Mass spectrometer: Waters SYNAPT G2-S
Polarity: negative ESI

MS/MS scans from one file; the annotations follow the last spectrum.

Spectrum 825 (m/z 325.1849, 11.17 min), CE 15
119.051   92 C8H7O- | 170.004   30 | 183.012   887 C8H7O3S- | 184.016   164 | 185.008   54 | 239.075   27 | 325.185   999 C18H29O3S- (precursor)
Spectrum 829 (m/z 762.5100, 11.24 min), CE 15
140.012   22 C2H7NO4P- | 196.038   29 C5H11NO5P- | 229.195   31 | 255.234   531 C16H31O2- | 256.237   101 | 283.244   281 C21H31- | 284.248   52 | 327.234   369 C22H31O2- | 328.237   92 | 435.269   12 | 452.280   127 C28H38NO4- | 453.285   20 | 762.509   999 C43H73NO8P- (precursor)
Spectrum 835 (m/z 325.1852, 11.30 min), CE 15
119.050   117 C8H7O- | 170.003   34 | 183.012   835 C8H7O3S- | 184.016   89 | 325.185   999 C18H29O3S- (precursor)
Spectrum 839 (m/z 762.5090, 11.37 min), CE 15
140.011   21 C2H7NO4P- | 196.038   38 C5H11NO5P- | 229.193   34 | 255.234   460 C16H31O2- | 256.237   122 | 257.246   11 | 283.244   243 C21H31- | 284.247   86 | 285.251   15 | 303.233   22 C20H31O2- | 309.220   13 | 327.233   348 C22H31O2- | 328.236   91 | 435.274   10 | 452.277   87 | 671.127   11 | 747.466   14 | 762.509   999 C43H73NO8P- (precursor)
Spectrum 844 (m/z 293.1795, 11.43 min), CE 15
61.909   12 | 79.957   21 | 96.960   318 HO4S- | 98.955   16 | 112.144   8 | 155.009   29 | 176.887   18 | 180.209   9 | 185.201   9 | 190.132   8 | 193.051   12 | 201.967   17 | 208.088   10 | 237.821   19 | 253.127   13 | 254.962   12 | 262.849   13 | 293.180   999 C14H29O4S- (precursor)
Spectrum 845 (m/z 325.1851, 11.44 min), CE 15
119.050   108 C8H7O- | 183.012   811 C8H7O3S- | 184.016   69 | 185.009   36 | 225.061   20 | 239.076   18 | 325.185   999 C18H29O3S- (precursor)
Spectrum 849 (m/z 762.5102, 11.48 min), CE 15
191.183   32 | 196.036   55 | 205.197   26 | 229.195   51 C17H25- | 255.233   708 C16H31O2- | 256.236   108 | 281.250   50 | 283.244   286 C21H31- | 283.267   41 | 284.245   36 | 303.233   209 C20H31O2- | 304.235   24 | 327.232   436 | 328.236   84 | 329.251   69 | 330.255   33 | 452.280   170 C28H38NO4- | 762.510   999 C43H73NO8P- (precursor)
Spectrum 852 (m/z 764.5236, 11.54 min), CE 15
196.040   44 | 205.198   23 | 255.233   160 C16H31O2- | 256.234   35 | 256.240   20 | 259.242   58 | 281.248   434 C18H33O2- | 282.252   158 | 303.233   999 C20H31O2- | 304.235   201 | 305.242   47 | 327.232   25 | 329.249   79 C22H33O2- | 330.250   23 | 452.275   33 | 478.292   74 | 762.506   21 | 764.524   907 C43H75NO8P- (precursor)
Spectrum 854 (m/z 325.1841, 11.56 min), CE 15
119.050   129 C8H7O- | 183.012   888 C8H7O3S- | 184.017   120 | 185.008   37 | 197.028   31 | 211.041   21 | 239.075   19 | 325.184   999 C18H29O3S- (precursor)
Spectrum 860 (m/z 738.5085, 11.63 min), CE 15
255.233   500 C16H31O2- | 256.237   81 | 257.239   30 | 259.242   86 | 279.229   37 | 303.233   999 C20H31O2- | 304.237   218 | 452.279   91 C21H43NO7P- | 500.273   25 | 738.511   694 C41H73NO8P- (precursor)
Spectrum 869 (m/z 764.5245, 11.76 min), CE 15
140.011   39 C2H7NO4P- | 205.197   85 C15H25- | 255.234   32 C16H31O2- | 257.229   75 | 258.231   30 | 259.246   51 | 281.248   384 C18H33O2- | 282.252   44 | 283.245   34 | 283.264   208 C18H35O2- | 284.268   37 | 301.216   158 | 302.221   36 | 303.233   719 C20H31O2- | 304.235   128 | 478.294   61 C23H45NO7P- | 500.285   23 | 764.526   999 C43H75NO8P- (precursor)
Spectrum 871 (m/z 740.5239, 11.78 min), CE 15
196.037   50 | 255.236   24 | 256.239   24 | 279.233   999 C18H31O2- | 280.235   145 | 281.237   44 | 281.248   262 C18H33O2- | 300.755   26 | 303.236   66 | 304.238   103 | 305.240   37 | 372.238   20 | 452.284   20 | 478.296   71 | 509.710   21 | 740.521   539 C41H75NO8P- (precursor)
Spectrum 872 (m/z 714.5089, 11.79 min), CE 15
140.013   34 | 255.232   327 C16H31O2- | 256.236   90 | 279.233   999 C18H31O2- | 280.237   293 | 281.242   76 | 452.283   41 | 482.404   22 | 714.511   417 C39H73NO8P- (precursor)
Spectrum 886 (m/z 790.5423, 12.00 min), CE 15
177.169   24 | 196.037   30 C5H11NO5P- | 229.199   14 | 281.250   20 | 282.251   15 | 283.245   243 | 283.265   534 C18H35O2- | 284.246   68 | 284.268   140 | 285.276   15 | 327.233   457 C22H31O2- | 328.237   91 | 329.240   19 | 382.651   15 | 480.311   104 C23H47NO7P- | 481.315   25 | 745.566   14 | 790.542   999 C45H77NO8P- (precursor)
Spectrum 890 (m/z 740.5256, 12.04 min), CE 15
141.017   35 | 255.233   55 C16H31O2- | 256.236   46 | 260.250   41 | 278.699   43 | 279.233   999 C18H31O2- | 280.238   211 | 281.249   354 C18H33O2- | 282.251   63 | 283.264   55 C18H35O2- | 305.250   100 C20H33O2- | 306.254   115 | 314.226   31 | 559.854   34 | 629.479   42 | 675.589   62 | 687.505   51 | 740.524   666 C41H75NO8P- (precursor)
Spectrum 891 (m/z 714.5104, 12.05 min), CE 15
237.992   25 | 255.233   239 C16H31O2- | 256.234   28 | 256.240   36 | 257.255   23 | 279.234   999 C18H31O2- | 280.238   243 | 280.880   21 | 282.226   24 | 282.252   22 | 324.083   21 | 435.279   23 | 452.277   24 | 458.267   23 | 624.599   32 | 650.309   29 | 714.512   601 C39H73NO8P- (precursor)
Spectrum 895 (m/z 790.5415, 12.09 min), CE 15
78.959   17 | 196.038   16 | 229.194   14 | 230.200   20 | 283.244   335 C21H31- | 283.265   660 C18H35O2- | 284.244   21 | 284.269   137 | 285.271   23 | 303.234   29 | 327.233   457 C22H31O2- | 328.239   80 | 329.237   25 | 480.309   86 C23H47NO7P- | 555.294   24 | 597.870   17 | 692.470   16 | 790.542   999 C45H77NO8P- (precursor)
Spectrum 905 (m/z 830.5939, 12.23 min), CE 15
255.234   20 | 279.234   999 C18H31O2- | 280.237   270 | 283.265   406 C18H35O2- | 284.268   35 | 327.235   23 | 504.308   21 | 508.346   43 | 770.573   955 C43H81NO8P- loss of C2H4O2 | 771.576   389 | 772.582   99 | 779.140   21 | 830.596   388 C45H85NO10P- (precursor)
Spectrum 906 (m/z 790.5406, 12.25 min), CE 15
197.041   47 | 229.194   44 | 253.211   34 | 255.235   33 | 283.245   337 | 283.265   797 C18H35O2- | 284.243   45 | 284.251   41 | 284.270   140 | 327.233   524 C22H31O2- | 328.233   37 | 329.248   49 C22H33O2- | 406.667   52 | 507.271   32 | 679.972   33 | 747.502   42 | 751.488   34 | 790.539   999 C45H77NO8P- (precursor)
Spectrum 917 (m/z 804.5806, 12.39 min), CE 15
176.892   100 | 255.233   247 C16H31O2- | 257.236   94 | 259.237   164 | 281.247   999 | 301.218   73 C20H29O2- | 303.233   508 C20H31O2- | 327.227   85 | 327.236   64 | 480.318   180 | 495.329   114 | 537.435   70 | 648.175   70 | 669.765   104 | 700.535   97 | 744.556   882 C41H79NO8P- loss of C2H4O2 | 744.595   83 | 789.518   130
Spectrum 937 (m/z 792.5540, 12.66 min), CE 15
54.056   222 | 78.958   94 | 140.012   94 C2H7NO4P- | 256.234   103 | 260.245   145 | 269.251   257 | 283.264   610 C18H35O2- | 283.270   191 | 284.268   168 | 285.259   91 C21H33- | 303.232   792 | 309.281   433 C20H37O2- | 329.249   265 C22H33O2- | 419.264   131 C31H33N-• | 481.313   257 | 526.888   217 | 678.346   105 | 792.559   999 C45H79NO8P- (precursor)
Spectrum 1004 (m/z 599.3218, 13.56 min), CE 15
78.959   31 O3P- | 96.970   16 | 152.996   227 C3H6O5P- | 223.001   16 | 241.012   227 C6H10O8P- | 242.016   17 | 283.264   691 C18H35O2- | 284.268   146 | 315.048   90 C9H16O10P- | 419.258   39 C21H40O6P- | 420.260   15 | 599.322   999 C27H52O12P- (precursor)
Spectrum 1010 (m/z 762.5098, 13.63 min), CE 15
196.038   88 C5H11NO5P- | 255.234   656 C16H31O2- | 256.237   145 | 257.228   40 C19H29- | 259.242   70 | 279.233   48 C18H31O2- | 281.249   185 C18H33O2- | 282.253   61 | 283.243   282 C21H31- | 283.265   175 C18H35O2- | 284.243   46 | 301.219   51 | 303.234   466 C20H31O2- | 327.234   566 | 328.238   156 | 452.279   103 C21H43NO7P- | 480.308   51 | 762.512   999 C43H73NO8P- (precursor)
Spectrum 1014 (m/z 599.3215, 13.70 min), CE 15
78.958   28 O3P- | 96.971   27 | 140.818   38 | 146.938   22 | 152.996   144 C3H6O5P- | 223.000   23 | 241.012   262 C6H10O8P- | 242.017   24 | 282.253   19 | 283.264   633 C18H35O2- | 284.268   131 | 285.273   17 | 315.050   140 C9H16O10P- | 333.059   17 | 419.256   22 | 420.260   16 | 554.211   26 | 599.323   999 C27H52O12P- (precursor)
Spectrum 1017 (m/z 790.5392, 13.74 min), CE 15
78.960   214 O3P- | 152.999   133 | 184.063   96 | 283.265   520 C18H35O2- | 284.242   107 | 284.266   377 | 327.232   531 | 328.238   169 | 328.244   134 | 329.249   121 C22H33O2- | 435.463   148 | 480.311   124 | 481.314   202 | 564.476   121 C31H67NO5P- | 721.664   181 | 723.365   124 | 724.928   136 | 790.537   999 C45H77NO8P- (precursor)

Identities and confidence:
825 (325.1849): Ion C18H29O3S-, likely [M-H]- of C18H30O3S; structure open.
Ranked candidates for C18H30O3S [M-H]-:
  4-dodecan-6-ylbenzenesulfonic acid, CCCCCCC(CCCCC)c1ccc(S(=O)(=O)O)cc1, p=0.24
  4-dodecan-3-ylbenzenesulfonic acid, CCCCCCCCCC(CC)c1ccc(S(=O)(=O)O)cc1, p=0.13
  4-dodecan-5-ylbenzenesulfonic acid, CCCCCCCC(CCCC)c1ccc(S(=O)(=O)O)cc1, p=0.11
  Dodecylbenzenesulfonic acid, CCCCCCCCCCCCc1ccc(S(=O)(=O)O)cc1, p=0.05
  4-dodecan-4-ylbenzenesulfonic acid, CCCCCCCCC(CCC)c1ccc(S(=O)(=O)O)cc1, p=0.04
  something else, p=0.43
829 (762.5100): Head-group and chain ions give phosphatidylethanolamine: PE 16:0_22:6, C43H74NO8P, [M-H]-. Chain lengths come from the fragments; sn-positions and double-bond positions are open.
835 (325.1852): Ion C18H29O3S-, likely [M-H]- of C18H30O3S; structure open.
Ranked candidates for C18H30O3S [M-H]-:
  4-dodecan-6-ylbenzenesulfonic acid, CCCCCCC(CCCCC)c1ccc(S(=O)(=O)O)cc1, p=0.24
  4-dodecan-3-ylbenzenesulfonic acid, CCCCCCCCCC(CC)c1ccc(S(=O)(=O)O)cc1, p=0.13
  4-dodecan-5-ylbenzenesulfonic acid, CCCCCCCC(CCCC)c1ccc(S(=O)(=O)O)cc1, p=0.11
  Dodecylbenzenesulfonic acid, CCCCCCCCCCCCc1ccc(S(=O)(=O)O)cc1, p=0.05
  4-dodecan-4-ylbenzenesulfonic acid, CCCCCCCCC(CCC)c1ccc(S(=O)(=O)O)cc1, p=0.04
  something else, p=0.43
839 (762.5090): phosphatidylethanolamine; PE 16:0_22:6; C43H74NO8P; [M-H]-.
844 (293.1795): Ion C14H29O4S-, likely [M-H]- of C14H30O4S; structure open.
Ranked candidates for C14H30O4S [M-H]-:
  Myristyl sulfate, CCCCCCCCCCCCCCOS(=O)(=O)O, p=0.36
  sodium-tetradecyl-sulfate, CCCCC(CC)CCC(CC(C)C)OS(=O)(=O)O, p=0.24
  7-methyltridecyl hydrogen sulfate, CCCCCCC(C)CCCCCCOS(=O)(=O)O, p=0.06
  3-methyltridecyl hydrogen sulfate, CCCCCCCCCCC(C)CCOS(=O)(=O)O, p=0.04
  12-methyltridecyl hydrogen sulfate, CC(C)CCCCCCCCCCCOS(=O)(=O)O, p=0.04
  something else, p=0.26
845 (325.1851): Ion C18H29O3S-, likely [M-H]- of C18H30O3S; structure open. (p = 1.00).
Ranked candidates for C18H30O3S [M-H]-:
  4-dodecan-6-ylbenzenesulfonic acid, CCCCCCC(CCCCC)c1ccc(S(=O)(=O)O)cc1, p=0.24
  4-dodecan-3-ylbenzenesulfonic acid, CCCCCCCCCC(CC)c1ccc(S(=O)(=O)O)cc1, p=0.13
  4-dodecan-5-ylbenzenesulfonic acid, CCCCCCCC(CCCC)c1ccc(S(=O)(=O)O)cc1, p=0.11
  Dodecylbenzenesulfonic acid, CCCCCCCCCCCCc1ccc(S(=O)(=O)O)cc1, p=0.05
  4-dodecan-4-ylbenzenesulfonic acid, CCCCCCCCC(CCC)c1ccc(S(=O)(=O)O)cc1, p=0.04
  something else, p=0.43
849 (762.5102): Lipid PE 38:6 (C43H74NO8P, [M-H]-); chains and positions are not fixed.
852 (764.5236): PE 18:1_20:4, C43H76NO8P, [M-H]-; phosphatidylethanolamine by its class-specific fragments.
854 (325.1841): Ion C18H29O3S-, likely [M-H]- of C18H30O3S; structure open.
Ranked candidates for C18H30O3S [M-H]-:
  4-dodecan-6-ylbenzenesulfonic acid, CCCCCCC(CCCCC)c1ccc(S(=O)(=O)O)cc1, p=0.24
  4-dodecan-3-ylbenzenesulfonic acid, CCCCCCCCCC(CC)c1ccc(S(=O)(=O)O)cc1, p=0.13
  4-dodecan-5-ylbenzenesulfonic acid, CCCCCCCC(CCCC)c1ccc(S(=O)(=O)O)cc1, p=0.11
  Dodecylbenzenesulfonic acid, CCCCCCCCCCCCc1ccc(S(=O)(=O)O)cc1, p=0.05
  4-dodecan-4-ylbenzenesulfonic acid, CCCCCCCCC(CCC)c1ccc(S(=O)(=O)O)cc1, p=0.04
  something else, p=0.43
860 (738.5085): [M-H]- of PE 16:0_20:4, C41H74NO8P (rule-based lipid annotation).
869 (764.5245): PE 38:5, C43H76NO8P, [M-H]-; phosphatidylethanolamine by its class-specific fragments.
871 (740.5239): PE 18:1_18:2, C41H76NO8P, [M-H]-; phosphatidylethanolamine by its class-specific fragments.
872 (714.5089): Lipid: PE 16:0_18:2 (C39H74NO8P, [M-H]-).
886 (790.5423): [M-H]- of PE 18:0_22:6, C45H78NO8P (rule-based lipid annotation).
890 (740.5256): Ion C41H75NO8P-, likely [M-H]- of C41H76NO8P; structure open.
891 (714.5104): Level 3: PE 16:0_18:2 | C39H74NO8P | [M-H]-. Double-bond positions are not determined.
895 (790.5415): Lipid: PE 18:0_22:6 (C45H78NO8P, [M-H]-).
905 (830.5939): Fragments are those of a phosphatidylcholine. Mass fits PC 18:0_18:2, C44H84NO8P, as [M+HCOO]-.
906 (790.5406): Ion C45H77NO8P-, likely [M-H]- of C45H78NO8P; structure open. Class: Glycerophospholipids.
917 (804.5806): phosphatidylcholine; PC 16:0_18:1; C42H82NO8P; [M+HCOO]-. Chain lengths come from the fragments; sn-positions and double-bond positions are open.
937 (792.5540): Level 3: PE 40:5 | C45H80NO8P | [M-H]-.
1004 (599.3218): [M-H]- of LPI 18:0, C27H53O12P (rule-based lipid annotation).
1010 (762.5098): phosphatidylethanolamine; PE 16:0_22:6; C43H74NO8P; [M-H]-.
1014 (599.3215): Fragments are those of a lysophosphatidylinositol. Mass fits LPI 18:0, C27H53O12P, as [M-H]-.
1017 (790.5392): Level 3: PE 18:0_22:6 | C45H78NO8P | [M-H]-. Chain lengths come from the fragments; sn-positions and double-bond positions are open.
